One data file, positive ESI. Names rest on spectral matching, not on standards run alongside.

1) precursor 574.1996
strong (>30%): 136.0614 [C5H6N5+]
medium (5-30%): 137.0629 175.0594 557.2847 558.2895 574.2014 [C29H26F2N7O4+ precursor]
weak (<5%): 127.0377 145.0507 177.0562 229.0699 495.2851 556.1917 557.1927
Call: Formula only (level 4): ion C29H26F2N7O4+; adduct uncertain. tR 1.3 min.

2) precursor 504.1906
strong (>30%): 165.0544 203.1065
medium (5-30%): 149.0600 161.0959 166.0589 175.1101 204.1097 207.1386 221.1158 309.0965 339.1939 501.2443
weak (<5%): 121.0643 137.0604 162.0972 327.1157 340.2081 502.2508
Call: No confident match or formula. tR 1.4 min.

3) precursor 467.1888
strong (>30%): 305.1360 [C15H22NaO5+] 467.1871 [C21H32NaO10+ precursor]
medium (5-30%): 139.0381 [C7H7O3+] 287.1270 306.1390
weak (<5%): 185.0416 307.1396 339.1086
Call: Likely formula C21H32O10 ([M+Na]+, ion C21H32NaO10+). Confidence 0.98. tR 1.5 min.

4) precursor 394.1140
strong (>30%): 124.0384 [C6H6NO2+] 127.0392 [C6H7O3+] 268.0807 [C12H14NO6+]
medium (5-30%): 106.0273 125.0424 128.0432 145.0480 269.0827
weak (<5%): 109.0261 159.0292 237.0265 268.0346 270.0871
Call: Likely formula C18H19NO9 ([M+H]+, ion C18H20NO9+). Confidence 0.99. tR 1.6 min.
Chance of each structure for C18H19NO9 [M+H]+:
Cc1occc(=O)c1OC1OC(COC(=O)c2cccnc2)C(O)C(O)C1O (in silico) (0.23)
not listed (0.77)

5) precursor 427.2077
strong (>30%): 177.0546 [C10H9O3+]
medium (5-30%): 145.0282 [C9H5O2+] 178.0580 343.1654 [C19H23N2O4+]
weak (<5%): 117.0332 146.0316 149.0598 150.0912 167.1179 248.1287 [C14H18NO3+] 344.1694 373.1768
Call: Likely formula C20H30N2O8 ([M+H]+, ion C20H31N2O8+). Class: Cinnamic acids and derivatives. Confidence 0.95. tR 1.7 min.
Chance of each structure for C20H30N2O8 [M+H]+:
COc1cc(C=CC(=O)NCCCCNCC(=O)C(O)C(O)C(O)CO)ccc1O (in silico) (0.21)
not listed (0.79)

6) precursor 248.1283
strong (>30%): 145.0281 [C9H5O2+] 177.0549 [C10H9O3+]
medium (5-30%): 117.0339 [C8H5O+] 146.0320 149.0598 [C9H9O2+] 178.0573 248.1290 [C14H18NO3+ precursor]
weak (<5%): 89.0394 134.0356 135.0394 143.0504 163.0394 171.0442
Call: The ion is C14H18NO3+. Class: Cinnamic acids and derivatives. Confidence 1.00. tR 1.7 min.

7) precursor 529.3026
strong (>30%): 177.0545 [C10H9O3+] 265.1549 [C14H21N2O3+]
medium (5-30%): 178.0581 248.1282 [C14H18NO3+] 266.1580
weak (<5%): 145.0279 [C9H5O2+]
Call: The ion is C28H41N4O6+. Class: Cinnamic acids and derivatives. Confidence 0.99. tR 1.7 min.

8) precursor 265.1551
strong (>30%): 145.0282 [C9H5O2+] 177.0547 [C10H9O3+ feruloyl acylium]
medium (5-30%): 117.0332 [C8H5O+] 146.0316 149.0595 [C9H9O2+ (*C=Cc1ccc(O)c(OC)c1)] 178.0581
weak (<5%): 89.0386 [C7H5+] 118.0366 134.0357
Call: Feruloylputrescine, C14H20N2O3, [M+H]+, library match (level 2). SMILES COc1cc(C=CC(=O)NCCCCN)ccc1O. tR 1.7 min.

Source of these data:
Source given for the study: food metagenome
MS platform: maXis
Extract: ethanol
Method: dilution 1x
Title: GFOP - Food - Plate16 fruit/veg
